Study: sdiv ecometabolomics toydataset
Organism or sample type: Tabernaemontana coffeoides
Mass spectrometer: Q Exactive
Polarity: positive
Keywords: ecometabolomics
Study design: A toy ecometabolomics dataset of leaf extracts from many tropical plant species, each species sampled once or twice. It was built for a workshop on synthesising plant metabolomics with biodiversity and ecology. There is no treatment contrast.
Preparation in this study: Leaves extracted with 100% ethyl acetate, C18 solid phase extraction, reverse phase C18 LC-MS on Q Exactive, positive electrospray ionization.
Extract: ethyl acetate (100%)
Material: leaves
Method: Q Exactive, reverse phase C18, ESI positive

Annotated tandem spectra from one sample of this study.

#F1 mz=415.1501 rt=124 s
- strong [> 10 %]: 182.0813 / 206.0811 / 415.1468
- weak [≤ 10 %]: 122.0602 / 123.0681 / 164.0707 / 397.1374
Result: Ion formula C21H23N2O7+; adduct and structure open. Likely class: Carboxylic acids and derivatives. Estimated probability 0.94.
Fragment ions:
  122.0602: C7H8NO+
  164.0707: C9H10NO2+
  182.0813: C9H12NO3+
  206.0811: C11H12NO3+

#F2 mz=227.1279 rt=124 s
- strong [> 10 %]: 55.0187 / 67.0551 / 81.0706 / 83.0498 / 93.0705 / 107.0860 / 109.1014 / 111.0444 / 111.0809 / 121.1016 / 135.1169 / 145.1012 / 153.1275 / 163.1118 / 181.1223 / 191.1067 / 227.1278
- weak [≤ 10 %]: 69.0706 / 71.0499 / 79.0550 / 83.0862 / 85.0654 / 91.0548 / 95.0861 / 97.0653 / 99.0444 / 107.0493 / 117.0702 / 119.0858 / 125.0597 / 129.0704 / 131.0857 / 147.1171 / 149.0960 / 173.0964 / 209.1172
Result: C12H19O4+; most likely C12H18O4 as [M+H]+. No structure assigned. Estimated probability 0.85.
Fragment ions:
  55.0187: C3H3O+
  67.0551: C5H7+
  69.0706: C5H9+
  71.0499: C4H7O+
  79.0550: C6H7+
  81.0706: C6H9+
  83.0498: C5H7O+
  83.0862: C6H11+
  93.0705: C7H9+
  95.0861: C7H11+
  97.0653: C6H9O+
  107.0493: C7H7O+
  107.0860: C8H11+
  109.1014: C8H13+
  111.0444: C6H7O2+
  111.0809: C7H11O+
  117.0702: C9H9+
  119.0858: C9H11+
  125.0597: C7H9O2+
  131.0857: C10H11+ loss of C2H8O4
  135.1169: C10H15+ loss of C2H4O4
  145.1012: C11H13+ loss of CH6O4
  149.0960: C10H13O+ loss of C2H6O3
  153.1275: C10H17O+ loss of C2H2O3
  163.1118: C11H15O+ loss of CH2O2 + H2O
  173.0964: C12H13O+ loss of 3 H2O
  181.1223: C11H17O2+ loss of CH2O2
  191.1067: C12H15O2+ loss of 2 H2O
  209.1172: C12H17O3+ loss of H2O
  227.1278: precursor

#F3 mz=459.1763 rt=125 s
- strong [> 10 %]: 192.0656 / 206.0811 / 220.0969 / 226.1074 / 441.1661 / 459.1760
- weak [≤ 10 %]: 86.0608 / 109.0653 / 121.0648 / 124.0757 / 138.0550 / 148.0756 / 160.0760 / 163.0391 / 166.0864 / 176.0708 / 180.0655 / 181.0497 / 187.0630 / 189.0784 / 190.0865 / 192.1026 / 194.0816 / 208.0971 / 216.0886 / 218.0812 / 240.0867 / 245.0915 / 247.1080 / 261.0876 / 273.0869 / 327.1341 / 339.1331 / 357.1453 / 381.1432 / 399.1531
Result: C23H27N2O8+; most likely C23H26N2O8 as [M+H]+. No structure assigned. Estimated probability 0.96.
Fragment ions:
  86.0608: C4H8NO+
  109.0653: C7H9O+
  121.0648: C8H9O+
  124.0757: C7H10NO+
  148.0756: C9H10NO+
  163.0391: C9H7O3+
  166.0864: C9H12NO2+
  176.0708: C10H10NO2+
  180.0655: C9H10NO3+
  189.0784: C11H11NO2+•
  190.0865: C11H12NO2+
  192.0656: C10H10NO3+
  192.1026: C11H14NO2+
  194.0816: C10H12NO3+
  206.0811: C11H12NO3+
  208.0971: C11H14NO3+
  216.0886: C9H14NO5+
  218.0812: C12H12NO3+
  220.0969: C12H14NO3+
  226.1074: C11H16NO4+
  240.0867: C11H14NO5+
  245.0915: C13H13N2O3+
  247.1080: C13H15N2O3+
  261.0876: C13H13N2O4+
  273.0869: C14H13N2O4+
  327.1341: C18H19N2O4+
  357.1453: C19H21N2O5+
  381.1432: C18H23NO8+•
  441.1661: C23H25N2O7+ loss of H2O
  459.1760: precursor

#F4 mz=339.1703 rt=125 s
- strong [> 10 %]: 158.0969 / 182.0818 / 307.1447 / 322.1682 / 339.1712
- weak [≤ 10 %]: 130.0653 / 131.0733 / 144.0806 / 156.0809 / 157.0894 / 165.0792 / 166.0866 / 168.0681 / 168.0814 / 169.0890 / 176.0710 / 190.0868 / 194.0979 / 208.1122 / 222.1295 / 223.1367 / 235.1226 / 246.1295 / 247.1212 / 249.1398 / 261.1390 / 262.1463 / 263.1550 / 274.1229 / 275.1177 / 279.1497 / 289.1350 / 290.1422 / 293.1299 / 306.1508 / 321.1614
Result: Ion formula probably C20H23N2O3+. May be an in-source fragment. Estimated probability 0.66.
Fragment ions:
  130.0653: C9H8N+
  144.0806: C10H10N+
  156.0809: C11H10N+
  157.0894: C11H11N+•
  158.0969: C11H12N+
  166.0866: C9H12NO2+
  168.0814: C12H10N+
  169.0890: C12H11N+•
  176.0710: C10H10NO2+
  182.0818: C9H12NO3+
  190.0868: C11H12NO2+
  194.0979: C14H12N+
  208.1122: C15H14N+
  222.1295: C16H16N+
  235.1226: C16H15N2+
  246.1295: C18H16N+ loss of C2H7NO3
  247.1212: C14H17NO3+•
  249.1398: C17H17N2+ loss of C3H6O3
  261.1390: C18H17N2+ loss of C2H6O3
  262.1463: C15H20NO3+ loss of C5H3N
  263.1550: C18H19N2+ loss of C2H4O3
  274.1229: C19H16NO+ loss of CH7NO2
  275.1177: C18H15N2O+ loss of C2H8O2
  279.1497: C18H19N2O+ loss of C2H4O2
  289.1350: C19H17N2O+ loss of CH6O2
  290.1422: C19H18N2O+•
  293.1299: C18H17N2O2+ loss of C2H6O
  307.1447: C19H19N2O2+ loss of CH4O
  321.1614: C20H21N2O2+ loss of H2O
  322.1682: C20H22N2O2+•
  339.1712: precursor

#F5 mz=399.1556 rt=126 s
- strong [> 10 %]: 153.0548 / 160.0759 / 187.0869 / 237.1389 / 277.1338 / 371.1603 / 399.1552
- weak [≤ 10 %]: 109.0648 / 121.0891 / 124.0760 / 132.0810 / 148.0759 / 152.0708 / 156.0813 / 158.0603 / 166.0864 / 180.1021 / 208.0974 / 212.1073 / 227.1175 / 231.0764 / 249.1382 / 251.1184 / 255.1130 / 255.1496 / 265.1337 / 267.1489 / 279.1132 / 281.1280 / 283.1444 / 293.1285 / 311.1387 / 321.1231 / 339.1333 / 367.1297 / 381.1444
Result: Ion formula C21H23N2O6+; adduct and structure open. Estimated probability 0.98.
Fragment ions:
  109.0648: C7H9O+
  124.0760: C7H10NO+
  132.0810: C9H10N+
  148.0759: C9H10NO+
  152.0708: C8H10NO2+
  153.0548: C8H9O3+
  156.0813: C11H10N+
  158.0603: C10H8NO+
  160.0759: C10H10NO+
  166.0864: C9H12NO2+
  180.1021: C10H14NO2+
  187.0869: C11H11N2O+
  208.0974: C11H14NO3+
  212.1073: C14H14NO+
  227.1175: C14H15N2O+
  231.0764: C12H11N2O3+
  237.1389: C16H17N2+
  249.1382: C17H17N2+
  251.1184: C16H15N2O+
  255.1130: C15H15N2O2+
  255.1496: C16H19N2O+
  265.1337: C17H17N2O+
  267.1489: C17H19N2O+
  277.1338: C18H17N2O+
  279.1132: C17H15N2O2+
  281.1280: C17H17N2O2+
  283.1444: C17H19N2O2+
  293.1285: C18H17N2O2+
  311.1387: C18H19N2O3+ loss of C3H4O3
  321.1231: C19H17N2O3+ loss of C2H6O3
  339.1333: C19H19N2O4+ loss of C2H4O2
  367.1297: C20H19N2O5+ loss of CH4O
  371.1603: C20H23N2O5+ loss of CO
  399.1552: precursor
